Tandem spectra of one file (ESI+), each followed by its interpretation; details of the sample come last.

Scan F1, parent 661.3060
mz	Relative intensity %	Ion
70.065	88	C4H8N+
72.081	36	C4H10N+
86.097	32	C5H12N+
116.071	29	C5H10NO2+
138.053	50	C5H9NNaO2+
143.032	27	C4H8NaO4+
188.068	88	C9H11NNaO2+
207.110	21	C9H16N2NaO2+
211.105	38	C8H16N2NaO3+
253.116	30	C10H18N2NaO4+
285.121	37
301.152	96	C15H22N2NaO3+
312.168	27	C16H23N3NaO2+
354.179	24	C18H25N3NaO3+
358.174	81	C17H25N3NaO4+
398.205	100	C20H29N3NaO4+
399.208	21
400.184	53	C19H27N3NaO5+
455.227	48
497.238	48
499.255	33
661.306	38	C30H46N4NaO11+ (precursor)
Annotation: Ion C30H46N4NaO11+, likely [M+Na]+ of C30H46N4O11; structure open. Likely class: Carboxylic acids and derivatives. It comes off at 2.6 min.
Chance of each structure for C30H46N4O11 [M+Na]+: CC(C)CC(NC(=O)C(NCC(=O)C(O)C(O)C(O)CO)C(C)O)C(=O)NC(Cc1ccccc1)C(=O)N1CCCC1C(=O)O (in silico) (0.15); none of these (0.85)

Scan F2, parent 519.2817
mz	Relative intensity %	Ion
70.066	15	C4H8N+
84.081	3
86.097	32	C5H12N+
98.060	7	C5H8NO+
116.071	100	C5H10NO2+
117.074	5
120.081	91	C8H10N+
121.084	6
143.082	3
167.118	4
183.149	8	C10H19N2O+
206.118	8	C12H16NO2+
211.144	78	C11H19N2O2+
212.148	9
229.155	29	C11H21N2O3+
230.159	3
239.139	59	C12H19N2O3+
240.143	7
257.150	17	C12H21N2O4+
263.139	67	C14H19N2O3+
264.143	10
386.208	7	C21H28N3O4+
Annotation: Ion C26H39N4O7+, likely [M+H]+ of C26H38N4O7; structure open. Likely class: Carboxylic acids and derivatives. It comes off at 2.7 min.

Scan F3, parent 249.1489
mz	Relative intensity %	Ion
81.070	35	C6H9+
93.070	38	C7H9+
95.086	100	C7H11+
105.070	31	C8H9+
107.086	28	C8H11+
119.086	42	C9H11+
121.065	32	C8H9O+
123.081	30	C8H11O+
135.044	33	C8H7O2+
135.081	33	C9H11O+
147.081	36	C10H11O+
149.096	40	C10H13O+
159.117	27	C12H15+ loss of C3H6O3
161.096	31	C11H13O+ loss of C4H8O2
161.133	42	C12H17+ loss of C3H4O3
165.091	34	C10H13O2+ loss of C5H8O
187.112	30	C13H15O+ loss of C2H6O2
189.127	31	C13H17O+ loss of C2H4O2
203.143	98	C14H19O+ loss of CH2O2
205.123	43	C13H17O2+ loss of C2H4O
231.138	46	C15H19O2+ loss of H2O
249.149	91	C15H21O3+ (precursor)
Annotation: Composition C15H21O3+; not identified further. It comes off at 2.7 min.

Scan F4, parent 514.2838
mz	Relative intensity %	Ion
55.055	5	C4H7+
95.086	6	C7H11+
116.071	7	C5H10NO2+
120.081	5	C8H10N+
126.022	100	C2H8NO3S+
155.086	5	C12H11+
169.101	5	C13H13+
208.064	69	C7H14NO4S+
209.068	4
209.133	11	C16H17+
211.148	24	C16H19+
225.163	7
227.143	6	C16H19O+
235.148	5	C18H19+
252.188	7
253.159	17	C18H21O+
261.164	17	C20H21+
317.227	12	C24H29+
335.237	74	C24H31O+
336.241	20
353.248	5	C24H33O2+
460.252	8	C26H38NO4S+ loss of 3 H2O
Annotation: Composition C26H44NO7S+; not identified further. Likely class: Steroids and steroid derivatives. It comes off at 2.7 min.

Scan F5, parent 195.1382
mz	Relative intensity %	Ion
67.055	21	C5H7+
79.055	22	C6H7+
81.070	56	C6H9+
89.060	18
91.054	18	C7H7+
93.070	56	C7H9+
95.086	34	C7H11+
107.086	40	C8H11+ loss of C4H8O2
121.065	14	C8H9O+ loss of C4H10O
121.101	15
133.101	33
135.044	33
135.081	13	C9H11O+ loss of C3H8O
135.117	100
137.060	14	C8H9O2+ loss of C4H10
149.096	14	C10H13O+ loss of C2H6O
149.133	20	C11H17+ loss of CH2O2
159.117	17	C12H15+ loss of 2 H2O
161.096	16	C11H13O+ loss of CH6O
177.127	25	C12H17O+ loss of H2O
179.107	47	C11H15O2+ loss of CH4
195.138	18	C12H19O2+ (precursor)
Annotation: Composition C12H19O2+; not identified further. It comes off at 2.7 min.

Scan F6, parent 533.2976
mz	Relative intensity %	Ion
70.066	13	C4H8N+
86.097	19	C5H12N+
112.076	40	C6H10NO+
116.071	98	C5H10NO2+
117.074	5
120.081	74	C8H10N+
121.084	6
126.022	8
130.086	38	C6H12NO2+
197.165	4	C11H21N2O+
208.064	4
225.160	96	C12H21N2O2+
226.164	11
243.171	31	C12H23N2O3+
244.175	4
253.155	59	C13H21N2O3+
254.159	9
263.139	100	C14H19N2O3+
264.143	13
271.165	13	C13H23N2O4+
335.237	5	C24H31O+
400.223	7	C22H30N3O4+
Annotation: Ion C27H41N4O7+, likely [M+H]+ of C27H40N4O7; structure open. It comes off at 2.7 min.

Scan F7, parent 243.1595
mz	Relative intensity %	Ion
69.070	8	C5H9+
81.070	12	C6H9+
83.086	12	C6H11+
93.070	13	C7H9+
95.086	15	C7H11+
105.070	8	C8H9+
107.086	44	C8H11+
109.101	14	C8H13+
119.086	15	C9H11+
121.101	34
125.096	10	C8H13O+
135.117	12
139.076	10	C8H11O2+
153.091	14	C9H13O2+ loss of C4H10O2
161.133	41	C12H17+ loss of CH6O4
163.148	100	C12H19+ loss of CH4O4
179.143	15	C12H19O+ loss of CH2O2 + H2O
191.143	21
207.138	8	C13H19O2+ loss of 2 H2O
209.154	54
225.149	17	C13H21O3+ loss of H2O
227.164	27
Annotation: Ion C13H23O4+, likely [M+H]+ of C13H22O4; structure open. It comes off at 2.7 min.

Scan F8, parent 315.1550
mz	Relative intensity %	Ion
69.070	2
70.065	3
84.081	2
86.097	19	C5H12N+
105.034	14	C7H5O+
110.060	6	C6H8NO+
112.040	4	C5H6NO2+
126.055	5	C6H8NO2+
132.102	6	C6H14NO2+
138.055	5	C7H8NO2+
140.071	4	C7H10NO2+
149.060	100	C9H9O2+
150.063	10
156.066	18	C7H10NO3+
166.050	2
183.077	11	C8H11N2O3+
225.124	6	C11H17N2O3+ loss of C3H6O3
251.139	3
252.123	2
269.150	10	C13H21N2O4+ loss of CH2O2
Annotation: Tentative composition C14H23N2O6+. It comes off at 2.7 min.

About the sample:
Species: Mus musculus
Mass spectrometer: Q Exactive
Method: C18 positive mode DDA Q Exactive
Material: feces
Title: Maternal Infant Mouse Antibiotics
